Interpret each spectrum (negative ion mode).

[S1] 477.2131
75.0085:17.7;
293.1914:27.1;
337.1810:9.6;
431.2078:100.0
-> Ion formula C25H33O9-; adduct and structure open. (p = 0.99).
Assigned peaks: 431.2078: C24H31O7-; 337.1810: C22H25O3-; 293.1914: C21H25O-; 75.0085: C2H3O3-

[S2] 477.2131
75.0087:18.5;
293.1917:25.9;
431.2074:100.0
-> Ion formula C25H33O9-; adduct and structure open. (p = 0.99).
Assigned peaks: 431.2074: C24H31O7-; 293.1917: C21H25O-; 75.0087: C2H3O3-

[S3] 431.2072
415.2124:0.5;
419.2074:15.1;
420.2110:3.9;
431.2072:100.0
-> Ion formula C24H31O7-; adduct and structure open. (p = 0.93).

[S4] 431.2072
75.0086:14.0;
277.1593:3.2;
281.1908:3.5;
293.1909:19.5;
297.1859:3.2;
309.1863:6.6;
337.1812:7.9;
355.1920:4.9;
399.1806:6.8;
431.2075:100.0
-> Ion formula C24H31O7-; adduct and structure open. (p = 1.00).
Assigned peaks: 431.2075: C24H31O7- precursor; 399.1806: C23H27O6-; 355.1920: C22H27O4-; 337.1812: C22H25O3-; 309.1863: C21H25O2-; 297.1859: C20H25O2-; 293.1909: C21H25O-; 281.1908: C20H25O-; 277.1593: C20H21O-; 75.0086: C2H3O3-

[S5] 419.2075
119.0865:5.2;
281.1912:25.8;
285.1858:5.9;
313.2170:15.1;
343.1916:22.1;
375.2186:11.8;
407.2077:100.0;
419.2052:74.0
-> Ion formula C23H31O7-; adduct and structure open. (p = 0.99).
Assigned peaks: 419.2052: C23H31O7- precursor; 375.2186: C22H31O5-; 343.1916: C21H27O4-; 313.2170: C21H29O2-; 285.1858: C19H25O2-; 281.1912: C20H25O-; 119.0865: C9H11-

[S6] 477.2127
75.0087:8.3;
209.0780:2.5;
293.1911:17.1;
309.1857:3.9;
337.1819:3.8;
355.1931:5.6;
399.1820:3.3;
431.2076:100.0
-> Ion formula C25H33O9-; adduct and structure open. (p = 0.99).
Assigned peaks: 431.2076: C24H31O7-; 293.1911: C21H25O-; 75.0087: C2H3O3-

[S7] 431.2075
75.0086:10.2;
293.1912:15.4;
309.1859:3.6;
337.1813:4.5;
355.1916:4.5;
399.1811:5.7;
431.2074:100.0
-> Ion formula C24H31O7-; adduct and structure open. (p = 1.00).
Assigned peaks: 431.2074: C24H31O7- precursor; 399.1811: C23H27O6-; 355.1916: C22H27O4-; 337.1813: C22H25O3-; 309.1859: C21H25O2-; 293.1912: C21H25O-; 75.0086: C2H3O3-

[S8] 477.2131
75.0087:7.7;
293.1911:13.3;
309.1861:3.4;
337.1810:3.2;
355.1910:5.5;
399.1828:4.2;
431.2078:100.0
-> Ion formula C25H33O9-; adduct and structure open. (p = 0.99).
Assigned peaks: 431.2078: C24H31O7-; 355.1910: C22H27O4-; 293.1911: C21H25O-; 75.0087: C2H3O3-

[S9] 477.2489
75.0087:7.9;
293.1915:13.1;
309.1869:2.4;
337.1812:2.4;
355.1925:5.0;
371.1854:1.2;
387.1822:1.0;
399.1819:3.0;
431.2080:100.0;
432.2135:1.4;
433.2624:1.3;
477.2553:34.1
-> Ion C26H37O8-; neutral C26H38O8, RDBE 8; structure open.
Assigned peaks: 431.2080: C24H31O7-; 355.1925: C22H27O4-; 293.1915: C21H25O-; 75.0087: C2H3O3-

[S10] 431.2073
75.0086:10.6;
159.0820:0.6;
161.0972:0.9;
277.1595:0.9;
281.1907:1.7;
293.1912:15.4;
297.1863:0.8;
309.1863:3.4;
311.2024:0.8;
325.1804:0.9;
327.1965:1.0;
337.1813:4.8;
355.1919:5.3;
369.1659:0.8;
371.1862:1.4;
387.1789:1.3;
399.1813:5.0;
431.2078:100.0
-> Ion formula C24H31O7-; adduct and structure open. (p = 1.00).
Assigned peaks: 431.2078: C24H31O7- precursor; 399.1813: C23H27O6-; 371.1862: C22H27O5-; 355.1919: C22H27O4-; 337.1813: C22H25O3-; 327.1965: C21H27O3-; 325.1804: C21H25O3-; 311.2024: C21H27O2-; 309.1863: C21H25O2-; 297.1863: C20H25O2-; 293.1912: C21H25O-; 281.1907: C20H25O-; 277.1595: C20H21O-; 161.0972: C11H13O-; 159.0820: C11H11O-; 75.0086: C2H3O3-

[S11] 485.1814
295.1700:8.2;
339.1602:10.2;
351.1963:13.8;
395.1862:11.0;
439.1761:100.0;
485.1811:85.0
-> Ion formula C26H29O9-; adduct and structure open. (p = 1.00).
Assigned peaks: 485.1811: C26H29O9- precursor; 439.1761: C25H27O7-; 395.1862: C24H27O5-; 351.1963: C23H27O3-; 339.1602: C21H23O4-; 295.1700: C20H23O2-

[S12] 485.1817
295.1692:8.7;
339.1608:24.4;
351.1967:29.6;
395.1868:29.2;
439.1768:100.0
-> Ion formula C26H29O9-; adduct and structure open. (p = 1.00).
Assigned peaks: 439.1768: C25H27O7-; 395.1868: C24H27O5-; 351.1967: C23H27O3-; 339.1608: C21H23O4-

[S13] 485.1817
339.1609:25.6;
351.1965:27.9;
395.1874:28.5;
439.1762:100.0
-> Ion formula C26H29O9-; adduct and structure open. (p = 1.00).
Assigned peaks: 439.1762: C25H27O7-; 395.1874: C24H27O5-; 351.1965: C23H27O3-; 339.1609: C21H23O4-

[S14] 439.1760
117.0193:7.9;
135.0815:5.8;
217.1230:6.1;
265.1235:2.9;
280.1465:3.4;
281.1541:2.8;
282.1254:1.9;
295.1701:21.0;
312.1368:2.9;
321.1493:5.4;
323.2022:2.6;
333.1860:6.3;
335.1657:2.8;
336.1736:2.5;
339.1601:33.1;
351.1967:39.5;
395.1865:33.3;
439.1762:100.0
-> Ion formula C25H27O7-; adduct and structure open. (p = 1.00).
Assigned peaks: 439.1762: C25H27O7- precursor; 395.1865: C24H27O5-; 351.1967: C23H27O3-; 339.1601: C21H23O4-; 335.1657: C22H23O3-; 333.1860: C23H25O2-; 323.2022: C22H27O2-; 321.1493: C21H21O3-; 295.1701: C20H23O2-; 281.1541: C19H21O2-; 265.1235: C18H17O2-; 217.1230: C14H17O2-; 135.0815: C9H11O-; 117.0193: C4H5O4-

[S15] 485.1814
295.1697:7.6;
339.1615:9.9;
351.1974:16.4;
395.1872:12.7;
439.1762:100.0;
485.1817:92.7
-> Ion formula C26H29O9-; adduct and structure open. (p = 1.00).
Assigned peaks: 485.1817: C26H29O9- precursor; 439.1762: C25H27O7-; 395.1872: C24H27O5-; 351.1974: C23H27O3-; 295.1697: C20H23O2-

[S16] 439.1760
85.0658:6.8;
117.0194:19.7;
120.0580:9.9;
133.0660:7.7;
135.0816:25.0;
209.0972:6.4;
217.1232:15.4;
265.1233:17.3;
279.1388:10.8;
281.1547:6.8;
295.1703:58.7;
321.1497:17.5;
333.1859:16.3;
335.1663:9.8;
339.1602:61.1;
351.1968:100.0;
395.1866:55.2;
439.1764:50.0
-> Ion formula C25H27O7-; adduct and structure open. (p = 1.00).
Assigned peaks: 439.1764: C25H27O7- precursor; 395.1866: C24H27O5-; 351.1968: C23H27O3-; 339.1602: C21H23O4-; 335.1663: C22H23O3-; 333.1859: C23H25O2-; 321.1497: C21H21O3-; 295.1703: C20H23O2-; 281.1547: C19H21O2-; 279.1388: C19H19O2-; 265.1233: C18H17O2-; 217.1232: C14H17O2-; 209.0972: C15H13O-; 135.0816: C9H11O-; 133.0660: C9H9O-; 117.0194: C4H5O4-; 85.0658: C5H9O-

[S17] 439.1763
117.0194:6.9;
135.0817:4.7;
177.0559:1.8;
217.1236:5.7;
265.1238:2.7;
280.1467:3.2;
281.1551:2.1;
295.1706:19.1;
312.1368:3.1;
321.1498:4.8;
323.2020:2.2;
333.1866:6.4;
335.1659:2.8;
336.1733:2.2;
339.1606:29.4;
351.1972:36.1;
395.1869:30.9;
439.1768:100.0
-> Ion formula C25H27O7-; adduct and structure open. (p = 1.00).
Assigned peaks: 439.1768: C25H27O7- precursor; 395.1869: C24H27O5-; 351.1972: C23H27O3-; 339.1606: C21H23O4-; 335.1659: C22H23O3-; 333.1866: C23H25O2-; 323.2020: C22H27O2-; 321.1498: C21H21O3-; 295.1706: C20H23O2-; 281.1551: C19H21O2-; 265.1238: C18H17O2-; 217.1236: C14H17O2-; 177.0559: C10H9O3-; 135.0817: C9H11O-; 117.0194: C4H5O4-

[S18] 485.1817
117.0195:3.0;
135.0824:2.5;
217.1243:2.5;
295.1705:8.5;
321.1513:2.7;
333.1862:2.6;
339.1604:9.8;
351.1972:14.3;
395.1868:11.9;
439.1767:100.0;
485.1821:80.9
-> Ion formula C26H29O9-; adduct and structure open. (p = 1.00).
Assigned peaks: 485.1821: C26H29O9- precursor; 439.1767: C25H27O7-; 395.1868: C24H27O5-; 351.1972: C23H27O3-; 339.1604: C21H23O4-; 295.1705: C20H23O2-

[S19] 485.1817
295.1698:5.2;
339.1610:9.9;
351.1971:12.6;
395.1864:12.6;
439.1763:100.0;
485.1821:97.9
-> Ion formula C26H29O9-; adduct and structure open. (p = 1.00).
Assigned peaks: 485.1821: C26H29O9- precursor; 439.1763: C25H27O7-; 395.1864: C24H27O5-; 351.1971: C23H27O3-; 339.1610: C21H23O4-; 295.1698: C20H23O2-

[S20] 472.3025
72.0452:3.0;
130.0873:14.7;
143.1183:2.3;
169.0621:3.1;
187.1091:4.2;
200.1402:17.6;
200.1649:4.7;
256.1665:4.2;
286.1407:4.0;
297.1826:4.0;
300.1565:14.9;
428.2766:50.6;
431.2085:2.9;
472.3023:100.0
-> C23H42N3O7-; most likely C23H43N3O7 as [M-H]-. No structure assigned. (p = 0.97).
Assigned peaks: 472.3023: C23H42N3O7- precursor; 428.2766: C21H38N3O6-; 300.1565: C13H22N3O5-; 297.1826: C15H25N2O4-; 286.1407: C12H20N3O5-; 256.1665: C12H22N3O3-; 200.1649: C11H22NO2-; 200.1402: C9H18N3O2-; 187.1091: C8H15N2O3-; 169.0621: C7H9N2O3-; 143.1183: C7H15N2O-; 130.0873: C6H12NO2-; 72.0452: C3H6NO-

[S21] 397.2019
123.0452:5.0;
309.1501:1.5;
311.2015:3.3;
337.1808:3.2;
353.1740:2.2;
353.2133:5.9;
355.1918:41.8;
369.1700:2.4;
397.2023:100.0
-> Ion formula C24H29O5-; adduct and structure open. (p = 1.00).
Assigned peaks: 397.2023: C24H29O5- precursor; 369.1700: C22H25O5-; 355.1918: C22H27O4-; 353.2133: C23H29O3-; 337.1808: C22H25O3-; 311.2015: C21H27O2-; 123.0452: C7H7O2-

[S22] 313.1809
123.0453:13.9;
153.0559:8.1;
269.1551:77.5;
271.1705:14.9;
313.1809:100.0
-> C20H25O3-; most likely C20H26O3 as [M-H]-. No structure assigned. Likely class: Steroids and steroid derivatives. (p = 0.98).
Assigned peaks: 313.1809: C20H25O3- precursor; 271.1705: C18H23O2-; 269.1551: C18H21O2-; 153.0559: C8H9O3-; 123.0453: C7H7O2-
Ranked candidates for C20H26O3 [M-H]-: Estradiol acetate, CC(=O)Oc1ccc2c(c1)CCC1C2CCC2(C)C(O)CCC12: 0.26; Gestadienol, CC(=O)C1(O)CCC2C3C=CC4=CC(=O)CCC4C3CCC21C: 0.24; Estrone 17-Ethylene Ketal, CC12CCC3c4ccc(O)cc4CCC3C1CCC21OCCO1: 0.06; CC(=O)OC12C=CC(=O)C=C1CCC1C3CCCC3(C)CCC12: 0.04; other: 0.40

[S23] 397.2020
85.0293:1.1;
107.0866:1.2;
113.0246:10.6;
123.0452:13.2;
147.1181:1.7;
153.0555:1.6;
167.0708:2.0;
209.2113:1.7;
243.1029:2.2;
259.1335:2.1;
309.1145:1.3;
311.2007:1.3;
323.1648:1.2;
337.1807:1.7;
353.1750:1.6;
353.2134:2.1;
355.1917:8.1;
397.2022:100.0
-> Ion formula C24H29O5-; adduct and structure open. (p = 1.00).
Assigned peaks: 397.2022: C24H29O5- precursor; 355.1917: C22H27O4-; 353.1750: C22H25O4-; 337.1807: C22H25O3-; 323.1648: C21H23O3-; 259.1335: C16H19O3-; 243.1029: C15H15O3-; 167.0708: C9H11O3-; 153.0555: C8H9O3-; 147.1181: C11H15-; 123.0452: C7H7O2-; 113.0246: C5H5O3-; 107.0866: C8H11-; 85.0293: C4H5O2-

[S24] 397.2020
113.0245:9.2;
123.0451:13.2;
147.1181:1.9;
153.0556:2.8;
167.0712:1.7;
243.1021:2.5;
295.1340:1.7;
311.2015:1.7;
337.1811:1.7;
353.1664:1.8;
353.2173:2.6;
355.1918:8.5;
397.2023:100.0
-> Ion formula C24H29O5-; adduct and structure open. (p = 1.00).
Assigned peaks: 397.2023: C24H29O5- precursor; 355.1918: C22H27O4-; 337.1811: C22H25O3-; 311.2015: C21H27O2-; 295.1340: C19H19O3-; 243.1021: C15H15O3-; 167.0712: C9H11O3-; 153.0556: C8H9O3-; 147.1181: C11H15-; 123.0451: C7H7O2-; 113.0245: C5H5O3-

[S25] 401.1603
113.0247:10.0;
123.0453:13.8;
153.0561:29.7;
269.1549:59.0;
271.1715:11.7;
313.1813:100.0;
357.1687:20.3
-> Ion formula C22H25O7-; adduct and structure open. (p = 0.95).
Assigned peaks: 313.1813: C20H25O3-; 269.1549: C18H21O2-; 153.0561: C8H9O3-; 123.0453: C7H7O2-; 113.0247: C5H5O3-

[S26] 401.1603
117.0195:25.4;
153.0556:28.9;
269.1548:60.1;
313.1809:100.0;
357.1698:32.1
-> Ion formula C22H25O7-; adduct and structure open. (p = 0.95).
Assigned peaks: 357.1698: C21H25O5-; 313.1809: C20H25O3-; 269.1548: C18H21O2-; 153.0556: C8H9O3-; 117.0195: C4H5O4-

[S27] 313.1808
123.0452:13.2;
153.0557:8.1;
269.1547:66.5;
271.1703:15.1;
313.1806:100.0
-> C20H25O3-; most likely C20H26O3 as [M-H]-. No structure assigned. Likely class: Steroids and steroid derivatives. (p = 0.98).
Assigned peaks: 313.1806: C20H25O3- precursor; 271.1703: C18H23O2-; 269.1547: C18H21O2-; 153.0557: C8H9O3-; 123.0452: C7H7O2-
Ranked candidates for C20H26O3 [M-H]-: Estradiol acetate, CC(=O)Oc1ccc2c(c1)CCC1C2CCC2(C)C(O)CCC12: 0.26; Gestadienol, CC(=O)C1(O)CCC2C3C=CC4=CC(=O)CCC4C3CCC21C: 0.24; Estrone 17-Ethylene Ketal, CC12CCC3c4ccc(O)cc4CCC3C1CCC21OCCO1: 0.06; CC(=O)OC12C=CC(=O)C=C1CCC1C3CCCC3(C)CCC12: 0.04; other: 0.40

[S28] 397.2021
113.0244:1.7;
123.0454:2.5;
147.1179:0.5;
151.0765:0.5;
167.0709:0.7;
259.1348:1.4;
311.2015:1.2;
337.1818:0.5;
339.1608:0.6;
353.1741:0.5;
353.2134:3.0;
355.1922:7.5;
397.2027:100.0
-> C24H29O5-; most likely C24H30O5 as [M-H]-. No structure assigned. (p = 0.99).
Assigned peaks: 397.2027: C24H29O5- precursor; 355.1922: C22H27O4-; 339.1608: C21H23O4-; 337.1818: C22H25O3-; 311.2015: C21H27O2-; 259.1348: C16H19O3-; 167.0709: C9H11O3-; 151.0765: C9H11O2-; 147.1179: C11H15-; 123.0454: C7H7O2-; 113.0244: C5H5O3-

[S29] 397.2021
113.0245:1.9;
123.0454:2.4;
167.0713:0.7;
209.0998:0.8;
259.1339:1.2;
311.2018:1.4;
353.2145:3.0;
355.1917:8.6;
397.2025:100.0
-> C24H29O5-; most likely C24H30O5 as [M-H]-. No structure assigned. (p = 0.99).
Assigned peaks: 397.2025: C24H29O5- precursor; 355.1917: C22H27O4-; 311.2018: C21H27O2-; 259.1339: C16H19O3-; 167.0713: C9H11O3-; 123.0454: C7H7O2-; 113.0245: C5H5O3-
